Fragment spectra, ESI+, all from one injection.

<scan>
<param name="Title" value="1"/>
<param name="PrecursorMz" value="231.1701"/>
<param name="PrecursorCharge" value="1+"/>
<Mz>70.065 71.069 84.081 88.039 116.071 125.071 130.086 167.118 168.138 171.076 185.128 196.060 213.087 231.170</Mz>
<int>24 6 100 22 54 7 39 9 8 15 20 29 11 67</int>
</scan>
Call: Likely formula C11H22N2O3 ([M+H]+, ion C11H23N2O3+). Class: Carboxylic acids and derivatives. Collision energy 30.
Annotated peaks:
  231.170 C11H23N2O3+ precursor
  185.128 C9H17N2O2+
  168.138 C10H18NO+
  167.118 C9H15N2O+
  130.086 C6H12NO2+
  125.071 C6H9N2O+
  116.071 C5H10NO2+
  88.039 C3H6NO2+
  84.081 C5H10N+
  70.065 C4H8N+

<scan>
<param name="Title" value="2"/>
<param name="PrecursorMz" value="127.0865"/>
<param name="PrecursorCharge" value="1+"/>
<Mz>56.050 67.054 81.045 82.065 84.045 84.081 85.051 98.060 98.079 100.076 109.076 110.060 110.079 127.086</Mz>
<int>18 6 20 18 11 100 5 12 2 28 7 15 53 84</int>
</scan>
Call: Composition C6H11N2O+; not identified further. Collision energy 30.
Annotated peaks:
  127.086 C6H11N2O+ precursor
  110.060 C6H8NO+
  109.076 C6H9N2+
  100.076 C5H10NO+
  98.060 C5H8NO+
  84.081 C5H10N+
  84.045 C4H6NO+
  82.065 C5H8N+
  81.045 C4H5N2+
  67.054 C5H7+
  56.050 C3H6N+

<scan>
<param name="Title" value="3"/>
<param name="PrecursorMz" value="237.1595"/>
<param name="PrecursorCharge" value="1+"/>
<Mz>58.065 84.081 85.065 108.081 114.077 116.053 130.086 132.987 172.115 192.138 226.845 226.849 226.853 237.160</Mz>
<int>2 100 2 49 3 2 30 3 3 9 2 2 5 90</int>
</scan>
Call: Composition C13H21N2O2+; not identified further. Class: Carboxylic acids and derivatives. Collision energy 30.
Annotated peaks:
  237.160 C13H21N2O2+ precursor
  192.138 C12H18NO+
  130.086 C6H12NO2+
  108.081 C7H10N+
  84.081 C5H10N+

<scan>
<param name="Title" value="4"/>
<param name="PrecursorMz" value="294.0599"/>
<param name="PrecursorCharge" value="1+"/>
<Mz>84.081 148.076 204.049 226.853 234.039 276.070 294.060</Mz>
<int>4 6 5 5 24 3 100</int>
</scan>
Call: Likely formula C9H13N5O4 ([M+K]+, ion C9H13KN5O4+). Class: Pteridines and derivatives. Another ion of the same compound would help confirm this. Collision energy 30.
Annotated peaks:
  294.060 C9H13KN5O4+ precursor
  234.039 C7H9KN5O2+
  84.081 C5H10N+

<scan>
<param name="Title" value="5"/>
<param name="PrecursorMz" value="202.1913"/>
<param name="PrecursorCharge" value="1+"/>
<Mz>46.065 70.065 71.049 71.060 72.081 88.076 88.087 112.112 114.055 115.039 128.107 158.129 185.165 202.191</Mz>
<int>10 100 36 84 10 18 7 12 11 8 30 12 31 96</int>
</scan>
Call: Likely formula C10H23N3O ([M+H]+, ion C10H24N3O+). Collision energy 30.
Annotated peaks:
  202.191 C10H24N3O+ precursor
  185.165 C10H21N2O+
  158.129 C7H16N3O+
  128.107 C7H14NO+
  112.112 C7H14N+
  88.087 C3H10N3+
  88.076 C4H10NO+
  72.081 C4H10N+
  71.060 C3H7N2+
  71.049 C4H7O+
  70.065 C4H8N+
  46.065 C2H8N+

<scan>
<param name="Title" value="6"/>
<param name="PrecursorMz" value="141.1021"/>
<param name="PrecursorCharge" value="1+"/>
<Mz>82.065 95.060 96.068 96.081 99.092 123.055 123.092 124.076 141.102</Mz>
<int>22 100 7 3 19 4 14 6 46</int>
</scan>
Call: Composition C7H13N2O+; not identified further. Collision energy 30.
Annotated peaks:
  141.102 C7H13N2O+ precursor
  124.076 C7H10NO+
  123.092 C7H11N2+
  99.092 C5H11N2+
  95.060 C5H7N2+
  82.065 C5H8N+

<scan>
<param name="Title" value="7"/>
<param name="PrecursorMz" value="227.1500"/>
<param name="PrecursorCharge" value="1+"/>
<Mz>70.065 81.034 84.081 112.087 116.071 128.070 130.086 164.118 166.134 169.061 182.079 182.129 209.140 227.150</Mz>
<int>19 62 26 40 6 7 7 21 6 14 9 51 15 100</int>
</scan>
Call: Ion formula probably C10H19N4O2+. Collision energy 30.
Annotated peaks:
  227.150 C10H19N4O2+ precursor
  209.140 C10H17N4O+
  182.129 C9H16N3O+
  166.134 C9H16N3+
  164.118 C9H14N3+
  130.086 C6H12NO2+
  128.070 C6H10NO2+
  116.071 C5H10NO2+
  112.087 C5H10N3+
  84.081 C5H10N+
  81.034 C5H5O+
  70.065 C4H8N+

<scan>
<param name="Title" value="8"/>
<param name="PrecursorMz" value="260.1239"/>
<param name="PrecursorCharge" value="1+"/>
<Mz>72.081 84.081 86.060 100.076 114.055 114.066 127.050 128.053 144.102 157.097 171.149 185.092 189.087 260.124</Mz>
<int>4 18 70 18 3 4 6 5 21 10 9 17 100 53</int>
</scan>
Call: Likely formula C10H17N3O5 ([M+H]+, ion C10H18N3O5+). Class: Carboxylic acids and derivatives. Collision energy 30.
Annotated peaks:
  260.124 C10H18N3O5+ precursor
  189.087 C7H13N2O4+
  185.092 C8H13N2O3+
  157.097 C7H13N2O2+
  144.102 C7H14NO2+
  127.050 C5H7N2O2+
  114.066 C4H8N3O+
  100.076 C5H10NO+
  86.060 C4H8NO+
  84.081 C5H10N+
Structure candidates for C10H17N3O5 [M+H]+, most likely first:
  CC(N)C(=O)N1CC(O)CC1C(=O)NCC(=O)O, p=44%
  none of these, p=56%

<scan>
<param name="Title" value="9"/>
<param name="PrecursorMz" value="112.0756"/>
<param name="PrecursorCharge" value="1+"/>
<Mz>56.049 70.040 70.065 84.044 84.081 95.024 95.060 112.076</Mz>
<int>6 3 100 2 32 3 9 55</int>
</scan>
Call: Composition C6H10NO+; not identified further. Collision energy 30.
Annotated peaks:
  112.076 C6H10NO+ precursor
  84.081 C5H10N+
  70.065 C4H8N+
  56.049 C3H6N+

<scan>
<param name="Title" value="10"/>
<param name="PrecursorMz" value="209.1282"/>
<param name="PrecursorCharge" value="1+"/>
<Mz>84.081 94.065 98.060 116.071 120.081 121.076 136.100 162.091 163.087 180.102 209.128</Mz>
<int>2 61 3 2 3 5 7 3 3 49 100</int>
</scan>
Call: Ion formula probably C11H17N2O2+. Collision energy 30.
Annotated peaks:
  209.128 C11H17N2O2+ precursor
  180.102 C10H14NO2+
  163.087 C9H11N2O+
  162.091 C10H12NO+
  136.100 C8H12N2+•
  121.076 C7H9N2+
  120.081 C8H10N+
  98.060 C5H8NO+
  94.065 C6H8N+

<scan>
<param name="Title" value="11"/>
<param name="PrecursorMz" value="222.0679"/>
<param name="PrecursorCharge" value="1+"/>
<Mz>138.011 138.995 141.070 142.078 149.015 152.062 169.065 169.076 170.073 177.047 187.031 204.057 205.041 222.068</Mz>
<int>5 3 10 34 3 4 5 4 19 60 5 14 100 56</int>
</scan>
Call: Composition C12H13ClNO+; not identified further. Class: Benzene and substituted derivatives. Collision energy 30.
Annotated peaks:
  222.068 C12H13ClNO+ precursor
  205.041 C12H10ClO+
  204.057 C12H11ClN+
  187.031 C12H8Cl+
  177.047 C11H10Cl+
  142.078 C11H10+•
  141.070 C11H9+
  138.011 C7H5ClN+

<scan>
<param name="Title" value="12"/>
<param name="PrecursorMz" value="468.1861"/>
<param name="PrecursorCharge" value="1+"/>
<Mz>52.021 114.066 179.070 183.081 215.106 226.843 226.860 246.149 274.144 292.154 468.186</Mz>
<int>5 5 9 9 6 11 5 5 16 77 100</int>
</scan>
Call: Likely formula C22H29NO10 ([M+H]+, ion C22H30NO10+). Collision energy 30.
Annotated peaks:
  468.186 C22H30NO10+ precursor
  292.154 C16H22NO4+
  274.144 C16H20NO3+
  246.149 C15H20NO2+
  215.106 C14H15O2+
  183.081 C13H11O+
  179.070 C10H11O3+

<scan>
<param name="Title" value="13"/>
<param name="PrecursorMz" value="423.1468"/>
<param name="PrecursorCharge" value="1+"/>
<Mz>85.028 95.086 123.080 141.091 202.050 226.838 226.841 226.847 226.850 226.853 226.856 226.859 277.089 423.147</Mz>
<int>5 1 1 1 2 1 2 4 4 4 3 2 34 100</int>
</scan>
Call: Likely formula C15H28O12 ([M+Na]+, ion C15H28NaO12+). Class: Glycerolipids. Collision energy 30.
Annotated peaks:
  423.147 C15H28NaO12+ precursor
  277.089 C9H18NaO8+
  85.028 C4H5O2+
Structure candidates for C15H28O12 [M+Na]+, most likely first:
  CC1OC(OC2C(OCC(O)CO)OC(CO)C(O)C2O)C(O)C(O)C1O, p=7%
  CC1OC(OC(CO)COC2OC(CO)C(O)C(O)C2O)C(O)C(O)C1O, p=6%
  CC1OC(OC2C(O)C(CO)OC(OCC(O)CO)C2O)C(O)C(O)C1O, p=5%
  2-(D-glucopyranosyloxy)-3-hydroxypropyl L-fucopyranoside, CC1OC(OCC(CO)OC2OC(CO)C(O)C(O)C2O)C(O)C(O)C1O, p=4%
  none of these, p=78%

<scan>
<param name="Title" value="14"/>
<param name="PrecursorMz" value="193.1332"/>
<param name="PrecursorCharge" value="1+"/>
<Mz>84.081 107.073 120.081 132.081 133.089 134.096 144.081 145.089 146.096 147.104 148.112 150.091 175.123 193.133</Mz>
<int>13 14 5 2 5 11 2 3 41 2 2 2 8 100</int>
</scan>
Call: Composition C11H17N2O+; not identified further. Class: Pyridines and derivatives. Collision energy 30.
Annotated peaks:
  193.133 C11H17N2O+ precursor
  175.123 C11H15N2+
  150.091 C9H12NO+
  146.096 C10H12N+
  144.081 C10H10N+
  134.096 C9H12N+
  132.081 C9H10N+
  120.081 C8H10N+
  107.073 C7H9N+•
  84.081 C5H10N+
Structure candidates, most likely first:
  Cc1cncc(C2CCC[N+]2(C)[O-])c1 as [M+H]+, p=15%
  Cc1ccc(C2CCC[N+]2(C)[O-])cn1 as [M+H]+ (in silico), p=12%
  C[n+]1cccc(C2CCC[N+]2(C)[O-])c1 as [M]+, p=4%
  none of these, p=69%

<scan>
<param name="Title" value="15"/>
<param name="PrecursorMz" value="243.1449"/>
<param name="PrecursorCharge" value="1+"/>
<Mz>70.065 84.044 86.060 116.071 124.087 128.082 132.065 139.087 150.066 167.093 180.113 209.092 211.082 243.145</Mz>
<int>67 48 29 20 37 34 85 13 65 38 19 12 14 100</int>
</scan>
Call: Ion formula probably C10H19N4O3+. Class: Carboxylic acids and derivatives. Collision energy 30.
Annotated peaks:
  243.145 C10H19N4O3+ precursor
  180.113 C9H14N3O+
  167.093 C7H11N4O+
  150.066 C7H8N3O+
  139.087 C7H11N2O+
  132.065 C5H10NO3+
  128.082 C5H10N3O+
  124.087 C6H10N3+
  116.071 C5H10NO2+
  86.060 C4H8NO+
  84.044 C4H6NO+
  70.065 C4H8N+

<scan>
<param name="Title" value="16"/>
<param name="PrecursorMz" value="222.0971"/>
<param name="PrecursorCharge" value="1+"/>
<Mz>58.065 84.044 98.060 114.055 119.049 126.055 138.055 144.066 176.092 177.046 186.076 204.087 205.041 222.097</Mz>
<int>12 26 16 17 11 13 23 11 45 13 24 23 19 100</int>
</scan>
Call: Composition C8H16NO6+; not identified further. Class: Carboxylic acids and derivatives. Collision energy 30.
Annotated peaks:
  222.097 C8H16NO6+ precursor
  204.087 C8H14NO5+
  186.076 C8H12NO4+
  176.092 C7H14NO4+
  144.066 C6H10NO3+
  138.055 C7H8NO2+
  126.055 C6H8NO2+
  114.055 C5H8NO2+
  98.060 C5H8NO+
  84.044 C4H6NO+
  58.065 C3H8N+

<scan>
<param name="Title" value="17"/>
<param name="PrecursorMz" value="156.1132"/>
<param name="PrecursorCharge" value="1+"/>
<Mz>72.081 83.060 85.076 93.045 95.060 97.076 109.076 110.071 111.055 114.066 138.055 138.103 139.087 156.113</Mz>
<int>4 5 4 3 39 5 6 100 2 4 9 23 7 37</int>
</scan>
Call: Likely formula C7H13N3O ([M+H]+, ion C7H14N3O+). Collision energy 30.
Annotated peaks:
  156.113 C7H14N3O+ precursor
  139.087 C7H11N2O+
  138.103 C7H12N3+
  110.071 C5H8N3+
  109.076 C6H9N2+
  97.076 C5H9N2+
  95.060 C5H7N2+
  85.076 C4H9N2+
  83.060 C4H7N2+

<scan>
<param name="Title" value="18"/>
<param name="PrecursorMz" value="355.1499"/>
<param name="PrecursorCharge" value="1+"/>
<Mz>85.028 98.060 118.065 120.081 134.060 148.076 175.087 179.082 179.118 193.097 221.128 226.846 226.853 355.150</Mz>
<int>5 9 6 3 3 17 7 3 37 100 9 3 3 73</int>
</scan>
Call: Likely formula C16H22N2O7 ([M+H]+, ion C16H23N2O7+). Collision energy 30.
Annotated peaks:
  355.150 C16H23N2O7+ precursor
  221.128 C12H17N2O2+
  193.097 C10H13N2O2+
  179.118 C10H15N2O+
  175.087 C10H11N2O+
  148.076 C9H10NO+
  118.065 C8H8N+
  98.060 C5H8NO+
  85.028 C4H5O2+

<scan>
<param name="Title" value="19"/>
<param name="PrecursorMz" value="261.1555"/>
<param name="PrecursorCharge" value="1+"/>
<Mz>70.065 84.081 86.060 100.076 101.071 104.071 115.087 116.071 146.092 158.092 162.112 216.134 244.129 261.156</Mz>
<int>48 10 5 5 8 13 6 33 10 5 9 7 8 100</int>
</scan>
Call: Likely formula C10H20N4O4 ([M+H]+, ion C10H21N4O4+). Class: Carboxylic acids and derivatives. Collision energy 30.
Annotated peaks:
  261.156 C10H21N4O4+ precursor
  244.129 C10H18N3O4+
  216.134 C9H18N3O3+
  162.112 C7H16NO3+
  158.092 C6H12N3O2+
  146.092 C5H12N3O2+
  116.071 C5H10NO2+
  115.087 C5H11N2O+
  104.071 C4H10NO2+
  101.071 C4H9N2O+
  100.076 C5H10NO+
  86.060 C4H8NO+
  84.081 C5H10N+
  70.065 C4H8N+
Structure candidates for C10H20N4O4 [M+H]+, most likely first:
  N=C(NCCCC(=O)O)NCCCC(N)C(=O)O (in silico), p=9%
  3-hydroxybutyroyl arginine, CC(O)CC(=O)NC(N)=NCCCC(N)C(=O)O, p=3%
  none of these, p=88%

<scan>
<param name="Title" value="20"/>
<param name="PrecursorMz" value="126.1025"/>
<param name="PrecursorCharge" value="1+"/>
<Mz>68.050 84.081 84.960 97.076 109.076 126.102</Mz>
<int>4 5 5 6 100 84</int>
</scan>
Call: Composition C6H12N3+; not identified further. Class: Organonitrogen compounds. May be an in-source fragment. Collision energy 30.
Annotated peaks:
  126.102 C6H12N3+ precursor
  109.076 C6H9N2+
  97.076 C5H9N2+
  84.081 C5H10N+

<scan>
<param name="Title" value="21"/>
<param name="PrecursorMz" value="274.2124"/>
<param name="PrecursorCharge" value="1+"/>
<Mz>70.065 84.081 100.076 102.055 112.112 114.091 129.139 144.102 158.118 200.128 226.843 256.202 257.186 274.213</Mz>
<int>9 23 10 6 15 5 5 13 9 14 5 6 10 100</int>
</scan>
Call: Likely formula C13H27N3O3 ([M+H]+, ion C13H28N3O3+). Collision energy 30.
Annotated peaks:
  274.213 C13H28N3O3+ precursor
  257.186 C13H25N2O3+
  256.202 C13H26N3O2+
  200.128 C10H18NO3+
  158.118 C8H16NO2+
  144.102 C7H14NO2+
  129.139 C7H17N2+
  114.091 C6H12NO+
  112.112 C7H14N+
  102.055 C4H8NO2+
  100.076 C5H10NO+
  84.081 C5H10N+
  70.065 C4H8N+

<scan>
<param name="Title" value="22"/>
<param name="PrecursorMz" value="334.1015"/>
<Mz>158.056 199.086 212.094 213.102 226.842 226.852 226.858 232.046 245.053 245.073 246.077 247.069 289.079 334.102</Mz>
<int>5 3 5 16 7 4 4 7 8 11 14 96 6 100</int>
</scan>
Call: Not annotated. Collision energy 30.

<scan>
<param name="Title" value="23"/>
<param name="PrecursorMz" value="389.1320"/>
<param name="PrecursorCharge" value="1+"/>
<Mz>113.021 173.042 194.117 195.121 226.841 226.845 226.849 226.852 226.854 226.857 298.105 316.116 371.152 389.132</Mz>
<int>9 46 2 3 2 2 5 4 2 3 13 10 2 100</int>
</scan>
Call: Likely formula C17H22N2O7 ([M+Na]+, ion C17H22N2NaO7+). Collision energy 30.
Annotated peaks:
  389.132 C17H22N2NaO7+ precursor
  316.116 C15H19NNaO5+
  298.105 C15H17NNaO4+
  194.117 C11H16NO2+
  173.042 C5H10NaO5+
  113.021 C3H6NaO3+
Structure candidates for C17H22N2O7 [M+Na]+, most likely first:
  O=C(O)C1Cc2c([nH]c3ccccc23)C(C(O)C(O)C(O)C(O)CO)N1, p=49%
  Tryptophan 2-C-mannoside, NC(Cc1c(C2OC(CO)C(O)C(O)C2O)[nH]c2ccccc12)C(=O)O, p=15%
  CCC(O)C(O)(O)C(O)(O)C1NC(C(=O)O)Cc2c1[nH]c1ccccc21, p=4%
  none of these, p=32%

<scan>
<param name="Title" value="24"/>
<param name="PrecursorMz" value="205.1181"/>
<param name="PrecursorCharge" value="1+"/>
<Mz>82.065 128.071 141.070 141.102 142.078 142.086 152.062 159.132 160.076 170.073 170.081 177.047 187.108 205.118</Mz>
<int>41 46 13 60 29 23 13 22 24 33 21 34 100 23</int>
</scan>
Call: Likely formula C8H16N2O4 ([M+H]+, ion C8H17N2O4+). Class: Carboxylic acids and derivatives. Collision energy 30.
Annotated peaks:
  205.118 C8H17N2O4+ precursor
  187.108 C8H15N2O3+
  170.081 C8H12NO3+
  142.086 C7H12NO2+
  141.102 C7H13N2O+
  128.071 C6H10NO2+
  82.065 C5H8N+
Structure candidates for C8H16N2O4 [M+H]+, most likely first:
  N6-Acetyl-5S-hydroxy-lysine, CC(=O)NCC(O)CCC(N)C(=O)O, p=32%
  none of these, p=68%

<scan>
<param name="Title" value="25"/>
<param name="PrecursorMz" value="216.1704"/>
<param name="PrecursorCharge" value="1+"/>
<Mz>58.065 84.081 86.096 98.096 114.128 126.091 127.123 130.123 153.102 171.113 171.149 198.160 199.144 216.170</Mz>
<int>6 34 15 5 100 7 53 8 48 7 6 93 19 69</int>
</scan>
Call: Likely formula C10H21N3O2 ([M+H]+, ion C10H22N3O2+). Collision energy 30.
Annotated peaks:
  216.170 C10H22N3O2+ precursor
  199.144 C10H19N2O2+
  198.160 C10H20N3O+
  171.149 C9H19N2O+
  171.113 C8H15N2O2+
  153.102 C8H13N2O+
  130.123 C7H16NO+
  127.123 C7H15N2+
  126.091 C7H12NO+
  114.128 C7H16N+
  98.096 C6H12N+
  86.096 C5H12N+
  84.081 C5H10N+
  58.065 C3H8N+

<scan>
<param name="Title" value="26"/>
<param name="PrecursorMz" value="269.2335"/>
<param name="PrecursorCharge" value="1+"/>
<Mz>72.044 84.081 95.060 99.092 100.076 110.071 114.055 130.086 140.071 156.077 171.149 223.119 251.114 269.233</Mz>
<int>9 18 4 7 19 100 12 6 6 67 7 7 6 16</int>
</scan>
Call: Composition C14H29N4O+; not identified further. Another ion of the same compound would help confirm this. Collision energy 30.
Annotated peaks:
  269.233 C14H29N4O+ precursor
  171.149 C9H19N2O+
  110.071 C5H8N3+
  100.076 C5H10NO+
  99.092 C5H11N2+
  95.060 C5H7N2+
  84.081 C5H10N+
  72.044 C3H6NO+

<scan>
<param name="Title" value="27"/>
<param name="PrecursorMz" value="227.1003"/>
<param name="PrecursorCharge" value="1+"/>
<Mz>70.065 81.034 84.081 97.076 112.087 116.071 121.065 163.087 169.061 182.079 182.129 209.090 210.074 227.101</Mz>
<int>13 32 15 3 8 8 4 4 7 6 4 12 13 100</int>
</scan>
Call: Likely formula C8H16N2O4 ([M+Na]+, ion C8H16N2NaO4+). Class: Carboxylic acids and derivatives. Another ion of the same compound would help confirm this. Collision energy 30.
Annotated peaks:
  227.101 C8H16N2NaO4+ precursor
  210.074 C8H13NNaO4+
  209.090 C8H14N2NaO3+
  182.079 C7H13NNaO3+
  121.065 C8H9O+
  116.071 C5H10NO2+
  97.076 C5H9N2+
  84.081 C5H10N+
  81.034 C5H5O+
  70.065 C4H8N+

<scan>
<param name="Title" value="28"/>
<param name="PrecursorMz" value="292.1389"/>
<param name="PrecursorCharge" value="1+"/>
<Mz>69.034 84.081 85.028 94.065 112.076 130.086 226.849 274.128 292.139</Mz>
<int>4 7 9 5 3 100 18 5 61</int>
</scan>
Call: Likely formula C12H21NO7 ([M+H]+, ion C12H22NO7+). Collision energy 30.
Annotated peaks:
  292.139 C12H22NO7+ precursor
  274.128 C12H20NO6+
  130.086 C6H12NO2+
  94.065 C6H8N+
  85.028 C4H5O2+
  84.081 C5H10N+

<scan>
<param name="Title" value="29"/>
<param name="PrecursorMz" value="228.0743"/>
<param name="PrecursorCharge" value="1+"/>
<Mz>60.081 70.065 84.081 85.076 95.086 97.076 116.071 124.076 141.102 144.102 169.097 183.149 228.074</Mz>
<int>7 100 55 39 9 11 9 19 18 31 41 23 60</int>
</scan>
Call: Likely formula C7H15N3O3 ([M+K]+, ion C7H15KN3O3+). Class: Carboxylic acids and derivatives. Another ion of the same compound would help confirm this. Collision energy 30.
Annotated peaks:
  228.074 C7H15KN3O3+ precursor
  144.102 C7H14NO2+
  141.102 C7H13N2O+
  124.076 C7H10NO+
  116.071 C5H10NO2+
  97.076 C5H9N2+
  85.076 C4H9N2+
  84.081 C5H10N+
  70.065 C4H8N+
  60.081 C3H10N+

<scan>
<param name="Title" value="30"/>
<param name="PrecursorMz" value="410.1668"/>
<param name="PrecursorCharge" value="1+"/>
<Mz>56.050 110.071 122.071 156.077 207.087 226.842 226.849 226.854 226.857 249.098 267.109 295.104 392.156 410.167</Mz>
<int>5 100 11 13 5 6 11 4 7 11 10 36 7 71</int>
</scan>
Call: Likely formula C17H23N5O7 ([M+H]+, ion C17H24N5O7+). Class: Polypeptides. Collision energy 30.
Annotated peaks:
  410.167 C17H24N5O7+ precursor
  392.156 C17H22N5O6+
  295.104 C12H15N4O5+
  267.109 C11H15N4O4+
  249.098 C11H13N4O3+
  207.087 C9H11N4O2+
  156.077 C6H10N3O2+
  122.071 C6H8N3+
  110.071 C5H8N3+
  56.050 C3H6N+
Structure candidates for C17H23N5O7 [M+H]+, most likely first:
  CC(=O)NC(CC(=O)O)C(=O)NC(Cc1cnc[nH]1)C(=O)N1CCCC1C(=O)O (in silico), p=22%
  none of these, p=78%

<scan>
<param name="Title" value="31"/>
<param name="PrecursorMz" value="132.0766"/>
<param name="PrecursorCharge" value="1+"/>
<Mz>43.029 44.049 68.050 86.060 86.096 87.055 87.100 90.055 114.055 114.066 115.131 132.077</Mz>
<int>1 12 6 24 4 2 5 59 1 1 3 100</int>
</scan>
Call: Neutral formula C4H9N3O2 ([M+H]+); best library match Creatine, SMILES CN(CC(=O)O)C(=N)N. (Carboxylic acids and derivatives). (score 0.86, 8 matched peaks). Collision energy 30.
Annotated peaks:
  132.077 C4H10N3O2+ precursor
  114.066 C4H8N3O+
  90.055 C3H8NO2+
  87.055 C3H7N2O+

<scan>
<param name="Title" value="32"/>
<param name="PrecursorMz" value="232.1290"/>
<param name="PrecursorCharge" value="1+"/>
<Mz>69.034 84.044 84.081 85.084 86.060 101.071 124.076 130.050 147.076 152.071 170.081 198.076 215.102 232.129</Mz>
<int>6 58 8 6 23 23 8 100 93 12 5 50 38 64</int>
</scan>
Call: Likely formula C9H17N3O4 ([M+H]+, ion C9H18N3O4+). Collision energy 30.
Annotated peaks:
  232.129 C9H18N3O4+ precursor
  215.102 C9H15N2O4+
  170.081 C8H12NO3+
  152.071 C8H10NO2+
  147.076 C5H11N2O3+
  130.050 C5H8NO3+
  124.076 C7H10NO+
  101.071 C4H9N2O+
  86.060 C4H8NO+
  84.081 C5H10N+
  84.044 C4H6NO+
  69.034 C4H5O+
Structure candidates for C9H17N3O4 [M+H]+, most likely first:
  5-amino-2-(4-aminobutanoylamino)-5-oxopentanoic acid, NCCCC(=O)NC(CCC(N)=O)C(=O)O (in silico), p=22%
  none of these, p=78%

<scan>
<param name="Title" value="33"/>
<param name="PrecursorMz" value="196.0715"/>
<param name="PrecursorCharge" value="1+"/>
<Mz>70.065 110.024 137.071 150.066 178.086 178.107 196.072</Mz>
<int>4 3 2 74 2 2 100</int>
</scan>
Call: Composition C8H10N3O3+; not identified further. Class: Carboxylic acids and derivatives. Collision energy 30.
Annotated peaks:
  196.072 C8H10N3O3+ precursor
  150.066 C7H8N3O+
  70.065 C4H8N+
